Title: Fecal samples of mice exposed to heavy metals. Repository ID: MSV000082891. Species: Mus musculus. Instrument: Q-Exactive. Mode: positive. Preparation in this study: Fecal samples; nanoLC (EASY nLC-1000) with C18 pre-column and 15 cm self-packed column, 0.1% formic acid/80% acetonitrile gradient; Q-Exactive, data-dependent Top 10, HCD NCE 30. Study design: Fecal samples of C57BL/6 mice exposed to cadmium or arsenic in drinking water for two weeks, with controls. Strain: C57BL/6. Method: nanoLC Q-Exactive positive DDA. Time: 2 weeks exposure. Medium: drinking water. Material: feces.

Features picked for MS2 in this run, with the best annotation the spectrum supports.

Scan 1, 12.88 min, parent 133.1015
[55.0189, 0.016]
[59.0503, 0.017]
[69.0708, 0.013] [C5H9+ (C5H4 lost)]
[73.0658, 0.104]
[75.0450, 0.014]
[79.0551, 0.019] [C6H7+ (C4H6 lost)]
[87.0449, 0.041]
[91.0551, 0.104] [C7H7+ (C3H6 lost)]
[93.0708, 0.018] [C7H9+ (C3H4 lost)]
[105.0706, 0.312] [C8H9+ (C2H4 lost)]
[115.0550, 0.023]
[117.0710, 0.014] [C9H9+ (CH4 lost)]
[118.0785, 0.018]
[131.0859, 0.028]
[133.1018, 1.000] [precursor]
Result: The ion is C10H13+.

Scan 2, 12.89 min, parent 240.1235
[91.0550, 0.364] [C7H7+ (C5H11NO4 lost)]
[150.0918, 0.534] [C9H12NO+ (C3H6O3 lost)]
[177.0916, 0.363] [C11H13O2+ (CH5NO2 lost)]
[178.0865, 0.141] [C10H12NO2+ (C2H6O2 lost)]
[194.0817, 1.000] [C10H12NO3+ (C2H6O lost)]
[195.0855, 0.041]
Result: The ion is C12H18NO4+.

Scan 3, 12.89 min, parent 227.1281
[55.0188, 0.055] [C3H3O+ (C9H16O3 lost)]
[67.0552, 0.067] [C5H7+ (C7H12O4 lost)]
[69.0344, 0.050] [C4H5O+ (C8H14O3 lost)]
[69.0708, 0.078] [C5H9+ (C7H10O4 lost)]
[79.0551, 0.059] [C6H7+ (C6H12O4 lost)]
[81.0707, 0.116] [C6H9+ (C6H10O4 lost)]
[85.0656, 0.098] [C5H9O+ (C7H10O3 lost)]
[93.0706, 0.131] [C7H9+ (C5H10O4 lost)]
[95.0499, 0.129] [C6H7O+ (C6H12O3 lost)]
[95.0863, 0.133] [C7H11+ (C5H8O4 lost)]
[97.0655, 0.171] [C6H9O+ (C6H10O3 lost)]
[99.0448, 0.085] [C5H7O2+ (C7H12O2 lost)]
[105.0705, 0.108] [C8H9+ (C4H10O4 lost)]
[107.0498, 0.073] [C7H7O+ (C5H12O3 lost)]
[107.0862, 0.419] [C8H11+ (C4H8O4 lost)]
[109.0654, 0.176] [C7H9O+ (C5H10O3 lost)]
[113.0603, 0.122] [C6H9O2+ (C6H10O2 lost)]
[119.0861, 0.077] [C9H11+ (C3H8O4 lost)]
[121.0655, 0.064] [C8H9O+ (C4H10O3 lost)]
[121.1017, 0.446] [C9H13+ (C3H6O4 lost)]
[123.0810, 0.432] [C8H11O+ (C4H8O3 lost)]
[135.0810, 0.082] [C9H11O+ (C3H8O3 lost)]
[135.1173, 0.160] [C10H15+ (C2H4O4 lost)]
[139.1122, 0.052] [C9H15O+ (C3H4O3 lost)]
[145.1017, 0.185] [C11H13+ (CH6O4 lost)]
[149.0966, 0.243] [C10H13O+ (C2H6O3 lost)]
[151.0759, 0.139] [C9H11O2+ (C3H8O2 lost)]
[163.1122, 0.562] [C11H15O+ (CH2O2 + H2O lost)]
[167.0709, 0.123] [C9H11O3+ (C3H8O lost)]
[167.1073, 0.164] [C10H15O2+ (C2H4O2 lost)]
[169.0864, 1.000] [C9H13O3+ (C3H6O lost)]
[173.0967, 0.095] [C12H13O+ (3 H2O lost)]
[181.1229, 0.240] [C11H17O2+ (CH2O2 lost)]
[191.1073, 0.302] [C12H15O2+ (2 H2O lost)]
[209.1177, 0.100] [C12H17O3+ (H2O lost)]
[227.1282, 0.078] [precursor]
Result: The ion is C12H19O4+.
